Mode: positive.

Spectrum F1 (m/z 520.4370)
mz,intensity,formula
57.0704,18,C4H9+
78.9721,4,
135.0443,5,C8H7O2+
143.0177,4,
149.0602,16,C9H9O2+
177.0547,100,C10H9O3+
233.1170,6,C14H17O3+
344.1611,5,
Interpretation: C32H58NO4+; most likely C32H54O4 as [M+NH4]+. No structure assigned. Elutes at 603 s.

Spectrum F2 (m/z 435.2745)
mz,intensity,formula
57.0705,12,C4H9+
58.0872,6,
70.0086,8,
71.0859,11,C5H11+
84.0828,6,
103.9557,7,
193.0131,100,C9H5O5+
216.9917,7,
305.1396,53,C17H21O5+
Interpretation: C25H39O6+; most likely C25H38O6 as [M+H]+. No structure assigned. Likely class: Benzene and substituted derivatives. Elutes at 610 s.
Structure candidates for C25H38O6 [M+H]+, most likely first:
- 2,5-bis(2-ethylhexoxycarbonyl)benzoic acid, CCCCC(CC)COC(=O)c1ccc(C(=O)OCC(CC)CCCC)c(C(=O)O)c1: 0.10
- 2,4-Di-(2-ethylhexyl) trimellitate, CCCCC(CC)COC(=O)c1ccc(C(=O)O)c(C(=O)OCC(CC)CCCC)c1: 0.06
- 3,4-bis(2-ethylhexoxycarbonyl)benzoic acid, CCCCC(CC)COC(=O)c1ccc(C(=O)O)cc1C(=O)OCC(CC)CCCC: 0.06
- 2,5-bis(octoxycarbonyl)benzoic acid, CCCCCCCCOC(=O)c1ccc(C(=O)OCCCCCCCC)c(C(=O)O)c1: 0.04
- not listed: 0.74

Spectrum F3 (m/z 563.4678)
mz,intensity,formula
57.0704,5,C4H9+
111.0444,5,C6H7O2+
153.0548,9,C8H9O3+
181.0498,8,C9H9O4+
181.1226,3,
191.1066,11,C12H15O2+
209.1175,100,C12H17O3+
210.1217,4,
237.1124,80,C13H17O4+
238.1158,5,
293.1754,9,C17H25O4+
Interpretation: The ion is C35H63O5+. Elutes at 620 s.

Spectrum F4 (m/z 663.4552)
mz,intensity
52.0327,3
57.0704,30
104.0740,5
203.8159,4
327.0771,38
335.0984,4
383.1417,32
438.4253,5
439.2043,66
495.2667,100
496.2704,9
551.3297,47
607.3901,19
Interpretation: Unknown. Elutes at 639 s.

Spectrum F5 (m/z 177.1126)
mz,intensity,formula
89.0599,100,C4H9O2+ (loss of C4H8O2)
93.0448,5,
95.0242,4,
107.0607,4,
108.0561,5,
117.0557,3,
133.0858,4,
134.0717,22,
135.0567,5,
135.0670,17,
136.0508,27,
136.0603,4,
137.0718,6,
141.8261,4,
149.0715,6,
149.0823,5,
150.0669,15,
159.0666,5,
163.9907,3,
177.1137,24,precursor
Interpretation: The ion is C8H17O4+. Elutes at 702 s.

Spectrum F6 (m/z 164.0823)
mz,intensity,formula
72.0447,4,C3H6NO+ (loss of C5H4N2)
81.0450,1,C4H5N2+ (loss of C4H5NO)
82.0290,12,C4H4NO+ (loss of C4H6N2)
82.0653,8,C5H8N+ (loss of C3H2N2O)
83.0606,4,C4H7N2+ (loss of C4H3NO)
95.0605,3,C5H7N2+ (loss of C3H3NO)
100.0395,7,
113.9636,3,
121.0760,1,C7H9N2+ (loss of HNCO)
122.0711,3,C6H8N3+ (loss of C2H2O)
123.0554,10,C6H7N2O+ (loss of C2H3N)
123.0666,8,
123.0804,1,
123.0916,3,
124.0870,5,
136.0871,3,C7H10N3+ (loss of CO)
137.0711,4,C7H9N2O+ (loss of HCN)
146.0605,2,
146.0708,2,C8H8N3+ (loss of H2O)
147.0554,4,C8H7N2O+ (loss of NH3)
147.0665,2,
164.0820,100,precursor
Interpretation: The ion is C8H10N3O+. Elutes at 702 s.

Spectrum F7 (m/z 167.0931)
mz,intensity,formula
84.0447,24,C4H6NO+ (loss of C3H5N3)
85.0480,3,
107.0604,2,
124.0871,13,C6H10N3+ (loss of HNCO)
125.0824,100,C5H9N4+ (loss of C2H2O)
126.0555,7,
126.0664,44,C5H8N3O+ (loss of C2H3N)
148.0865,4,
149.0712,9,
150.0656,4,C7H8N3O+ (loss of NH3)
167.0935,6,precursor
Interpretation: The ion is C7H11N4O+. Likely class: Organonitrogen compounds. Elutes at 702 s.

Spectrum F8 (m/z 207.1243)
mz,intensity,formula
83.0606,21,C4H7N2+
84.0445,4,C4H6NO+
115.9641,9,
124.0872,19,C6H10N3+ (loss of C4H5NO)
125.0711,4,C6H9N2O+ (loss of C4H6N2)
133.9749,3,
148.0871,40,C8H10N3+ (loss of C2H5NO)
149.0715,6,C8H9N2O+ (loss of C2H6N2)
165.0773,10,C7H9N4O+ (loss of C3H6)
165.1138,100,C8H13N4+ (loss of C2H2O)
166.0978,34,C8H12N3O+ (loss of C2H3N)
167.0823,4,
190.0980,4,
207.1255,25,precursor
Interpretation: The ion is C10H15N4O+. Elutes at 703 s.

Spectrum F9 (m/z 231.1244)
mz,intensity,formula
82.0654,5,C5H8N+
107.0606,11,C6H7N2+
121.0767,1,
125.0718,4,C6H9N2O+
148.0871,40,C8H10N3+ (loss of C4H5NO)
149.0716,12,C8H9N2O+ (loss of C4H6N2)
149.0912,2,
150.0663,9,C7H8N3O+ (loss of C5H7N)
150.0780,9,C8H10N2O+•
172.0878,6,C10H10N3+ (loss of C2H5NO)
173.0716,5,C10H9N2O+ (loss of C2H6N2)
186.1038,1,
188.0941,2,
189.1140,26,C10H13N4+ (loss of C2H2O)
190.0945,11,
190.1125,12,
191.0938,2,C9H11N4O+ (loss of C3H4)
203.1313,1,
204.1140,2,C11H14N3O+ (loss of HCN)
214.0994,2,
215.0943,2,
231.1250,100,precursor
Interpretation: C12H15N4O+; most likely C12H14N4O as [M+H]+. No structure assigned. Elutes at 704 s.

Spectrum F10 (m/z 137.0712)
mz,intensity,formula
54.0344,6,C3H4N+ (loss of C4H5NO)
68.0500,10,C4H6N+ (loss of C3H3NO)
69.0451,6,C3H5N2+ (loss of C4H4O)
82.0653,4,C5H8N+ (loss of C2HNO)
84.0445,4,C4H6NO+ (loss of C3H3N)
94.0654,8,C6H8N+ (loss of HNCO)
95.0606,10,C5H7N2+ (loss of C2H2O)
96.0447,15,C5H6NO+ (loss of C2H3N)
96.0557,18,
96.0810,5,
97.0645,11,C6H9O+ (loss of CN2)
108.0556,4,
109.0763,26,C6H9N2+ (loss of CO)
110.0600,13,C6H8NO+ (loss of HCN)
110.0713,23,
110.0967,20,
111.0554,3,C5H7N2O+ (loss of C2H2)
118.0652,4,
119.0611,6,C7H7N2+ (loss of H2O)
120.0444,4,C7H6NO+ (loss of NH3)
123.0681,9,
137.0710,100,precursor
Interpretation: The ion is C7H9N2O+. Elutes at 704 s.

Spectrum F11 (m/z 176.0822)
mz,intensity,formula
89.0600,5,
93.0450,7,C5H5N2+ (loss of C4H5NO)
107.0608,3,C6H7N2+ (loss of C3H3NO)
108.0556,2,C5H6N3+ (loss of C4H4O)
110.0604,2,C6H8NO+ (loss of C3H2N2)
122.0837,2,C7H10N2+•
133.0761,5,C8H9N2+ (loss of HNCO)
134.0714,21,C7H8N3+ (loss of C2H2O)
135.0553,5,C7H7N2O+ (loss of C2H3N)
135.0665,5,
135.0918,7,
136.0506,2,C6H6N3O+ (loss of C3H4)
136.0998,10,
148.0870,8,C8H10N3+ (loss of CO)
149.0710,3,C8H9N2O+ (loss of HCN)
149.0824,4,
149.1072,3,
158.0715,4,C9H8N3+ (loss of H2O)
159.0553,2,C9H7N2O+ (loss of NH3)
159.0671,1,
159.0918,2,
176.0819,100,precursor
Interpretation: The ion is C9H10N3O+. Elutes at 704 s.

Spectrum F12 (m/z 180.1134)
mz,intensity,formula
82.0289,6,C4H4NO+ (loss of C5H10N2)
110.0717,6,C5H8N3+ (loss of C4H6O)
111.0913,7,C6H11N2+ (loss of C3H3NO)
116.9721,15,
121.0762,29,C7H9N2+ (loss of C2H5NO)
135.0918,25,C8H11N2+ (loss of CH3NO)
136.0868,8,C7H10N3+ (loss of C2H4O)
137.0708,5,C7H9N2O+ (loss of C2H5N)
138.0659,11,C6H8N3O+ (loss of C3H6)
138.1027,63,C7H12N3+ (loss of C2H2O)
139.0862,19,C7H11N2O+ (loss of C2H3N)
139.0974,8,
139.9877,5,
152.0818,7,C7H10N3O+ (loss of C2H4)
152.1184,6,C8H14N3+ (loss of CO)
155.9751,8,
156.9703,5,
162.0662,25,
162.1026,24,C9H12N3+ (loss of H2O)
163.0869,29,C9H11N2O+ (loss of NH3)
164.0819,34,C8H10N3O+ (loss of CH4)
180.1129,100,precursor
Interpretation: The ion is C9H14N3O+. Elutes at 705 s.

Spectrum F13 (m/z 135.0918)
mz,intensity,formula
54.0345,1,C3H4N+ (loss of C5H7N)
67.0546,1,C5H7+ (loss of C3H4N2)
68.0499,1,C4H6N+ (loss of C4H5N)
80.0498,1,C5H6N+ (loss of C3H5N)
93.0448,1,C5H5N2+ (loss of C3H6)
93.0576,1,C6H7N+•
94.0401,1,
94.0653,6,C6H8N+ (loss of C2H3N)
95.0606,1,C5H7N2+ (loss of C3H4)
95.0733,1,
107.0604,3,C6H7N2+ (loss of C2H4)
108.0559,2,
108.0808,2,C7H10N+ (loss of HCN)
109.0763,3,C6H9N2+ (loss of C2H2)
110.0602,1,
112.0506,1,
118.0652,1,C8H8N+ (loss of NH3)
125.0710,1,
126.0662,1,
135.0918,100,precursor
Interpretation: The ion is C8H11N2+. Elutes at 705 s.

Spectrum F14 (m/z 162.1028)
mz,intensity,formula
80.0497,2,C5H6N+ (loss of C4H6N2)
94.0652,3,C6H8N+ (loss of C3H4N2)
110.0717,6,C5H8N3+ (loss of C4H4)
111.9685,6,
118.0651,1,C8H8N+ (loss of CH4N2)
119.0602,3,C7H7N2+ (loss of C2H5N)
120.0556,2,C6H6N3+ (loss of C3H6)
120.0811,2,C8H10N+ (loss of CH2N2)
121.0763,10,C7H9N2+ (loss of C2H3N)
122.0713,25,C6H8N3+ (loss of C3H4)
122.0838,10,C7H10N2+•
123.0791,3,
134.0717,7,C7H8N3+ (loss of C2H4)
135.0556,2,
135.0664,2,
135.0919,9,C8H11N2+ (loss of HCN)
136.0502,2,
136.0871,3,C7H10N3+ (loss of C2H2)
140.0819,11,
145.0760,3,C9H9N2+ (loss of NH3)
146.0712,4,C8H8N3+ (loss of CH4)
162.1027,100,precursor
Interpretation: The ion is C9H12N3+. Elutes at 705 s.

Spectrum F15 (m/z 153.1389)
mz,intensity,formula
59.0609,1,C2H7N2+ (loss of C7H10)
70.0655,1,C4H8N+ (loss of C5H9N)
71.0608,2,C3H7N2+ (loss of C6H10)
83.0606,1,C4H7N2+ (loss of C5H10)
94.0652,1,C6H8N+ (loss of C3H9N)
95.0605,2,C5H7N2+ (loss of C4H10)
96.0808,1,C6H10N+ (loss of C3H7N)
109.0763,1,C6H9N2+ (loss of C3H8)
110.0721,1,
110.0841,2,
111.0558,1,
111.0666,2,
111.0919,5,C6H11N2+ (loss of C3H6)
112.0757,2,
112.0869,3,
112.1123,1,C7H14N+ (loss of C2H3N)
124.0874,1,
125.0821,1,
125.1072,1,C7H13N2+ (loss of C2H4)
135.0917,1,
136.0868,2,
153.1388,100,precursor
Interpretation: The ion is C9H17N2+. Elutes at 707 s.

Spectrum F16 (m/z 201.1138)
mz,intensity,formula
64.9780,10,
91.0546,2,C7H7+
92.0580,2,
119.0608,4,C7H7N2+ (loss of C4H6N2)
120.0811,2,C8H10N+ (loss of C3H3N3)
133.0761,2,C8H9N2+ (loss of C3H4N2)
142.1597,2,
159.0918,6,C10H11N2+ (loss of CH2N2)
160.0750,2,C8H8N4+•
160.0873,11,C9H10N3+ (loss of C2H3N)
160.0988,2,C10H12N2+•
160.1118,2,
161.0836,3,
161.0953,7,C9H11N3+•
161.1076,5,C10H13N2+ (loss of CN2)
162.1151,4,
173.1076,2,
178.0035,2,
179.0065,4,
184.0877,6,C11H10N3+ (loss of NH3)
185.1081,2,
201.1142,100,precursor
Interpretation: The ion is C11H13N4+. Elutes at 707 s.

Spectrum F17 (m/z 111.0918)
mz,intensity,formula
69.0451,3,C3H5N2+ (loss of C3H6)
70.0655,17,C4H8N+ (loss of C2H3N)
83.0606,1,C4H7N2+ (loss of C2H4)
93.0448,1,
94.0652,1,
96.0683,1,
111.0918,100,precursor
Interpretation: The ion is C6H11N2+. Elutes at 708 s.

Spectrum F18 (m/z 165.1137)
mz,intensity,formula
59.0610,3,
66.0343,4,C4H4N+ (loss of C4H9N3)
67.0294,2,
83.0606,69,C4H7N2+ (loss of C4H6N2)
107.0605,22,C6H7N2+ (loss of C2H6N2)
123.0919,6,C7H11N2+ (loss of CH2N2)
124.0871,33,C6H10N3+ (loss of C2H3N)
125.0715,4,
125.0823,31,C5H9N4+ (loss of C3H4)
142.9670,2,
147.0919,6,
148.0871,78,C8H10N3+ (loss of NH3)
149.0824,6,C7H9N4+ (loss of CH4)
149.0914,3,
165.1139,100,precursor
Interpretation: The ion is C8H13N4+. Elutes at 708 s.

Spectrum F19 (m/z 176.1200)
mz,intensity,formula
94.0654,1,C6H8N+ (loss of C4H6N2)
95.0606,3,C5H7N2+ (loss of C5H7N)
107.0604,1,C6H7N2+ (loss of C4H7N)
109.0762,1,C6H9N2+ (loss of C4H5N)
119.0605,2,C7H7N2+ (loss of C3H7N)
133.0760,2,C8H9N2+ (loss of C2H5N)
134.0714,6,C7H8N3+ (loss of C3H6)
135.0552,2,
135.0664,3,
135.0917,6,C8H11N2+ (loss of C2H3N)
136.0869,5,C7H10N3+ (loss of C3H4)
137.0945,2,C7H11N3+•
148.0869,4,C8H10N3+ (loss of C2H4)
149.0824,1,
149.1075,1,C9H13N2+ (loss of HCN)
150.1029,1,C8H12N3+ (loss of C2H2)
158.0716,2,
159.0657,3,
159.0918,3,C10H11N2+ (loss of NH3)
160.0871,3,C9H10N3+ (loss of CH4)
161.0945,2,C9H11N3+•
176.1184,100,precursor
Interpretation: The ion is C10H14N3+. Elutes at 709 s.

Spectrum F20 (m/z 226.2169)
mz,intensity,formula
55.0548,13,C4H7+
57.0705,5,C4H9+
60.0449,28,C2H6NO+
69.0703,31,C5H9+
71.0859,7,C5H11+
72.0810,1,
83.0857,26,C6H11+
85.1014,4,C6H13+
90.9768,16,
97.1013,35,C7H13+
111.1170,18,C8H15+
125.1327,2,
167.1799,7,C12H23+ (loss of C2H5NO)
184.2062,59,C12H26N+ (loss of C2H2O)
185.2099,3,
220.9067,3,
226.2169,100,precursor
Interpretation: The ion is C14H28NO+. Elutes at 710 s.

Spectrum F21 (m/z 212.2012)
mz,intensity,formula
55.0416,3,
55.0548,20,C4H7+
57.0704,18,C4H9+
60.0449,38,C2H6NO+
69.0704,25,C5H9+
71.0858,6,C5H11+
73.0652,8,C4H9O+
73.8770,4,
83.0858,59,C6H11+
88.0756,4,C4H10NO+
97.1014,54,C7H13+
111.1173,5,C8H15+
115.9646,8,
126.9521,4,
131.9610,3,
140.0381,3,
141.0553,13,
147.9456,7,
153.1026,5,
153.1642,20,C11H21+ (loss of C2H5NO)
170.1904,65,C11H24N+ (loss of C2H2O)
212.2015,100,precursor
Interpretation: The ion is C13H26NO+. Elutes at 710 s.

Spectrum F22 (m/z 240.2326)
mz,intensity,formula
55.0548,19,C4H7+
57.0705,10,C4H9+
60.0449,32,C2H6NO+
69.0703,42,C5H9+
71.0859,8,C5H11+
72.0811,2,C4H10N+
83.0859,37,C6H11+
85.1015,10,C6H13+
97.1014,24,C7H13+
111.1171,24,C8H15+
125.1328,8,C9H17+
181.1958,6,C13H25+ (loss of C2H5NO)
182.1978,2,
198.2219,48,C13H28N+ (loss of C2H2O)
199.0986,2,
199.2248,2,
206.8888,6,
222.8842,2,
229.9053,6,
234.8842,7,
235.8825,5,
240.2326,100,precursor
Interpretation: The ion is C15H30NO+. Elutes at 711 s.

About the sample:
MS platform: Q Exactive
Study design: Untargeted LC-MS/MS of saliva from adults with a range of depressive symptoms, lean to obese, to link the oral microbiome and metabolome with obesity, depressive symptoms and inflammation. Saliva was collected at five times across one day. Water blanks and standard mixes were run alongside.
Sample: run type: blank
Study: SEED - Saliva Dataset
Accession: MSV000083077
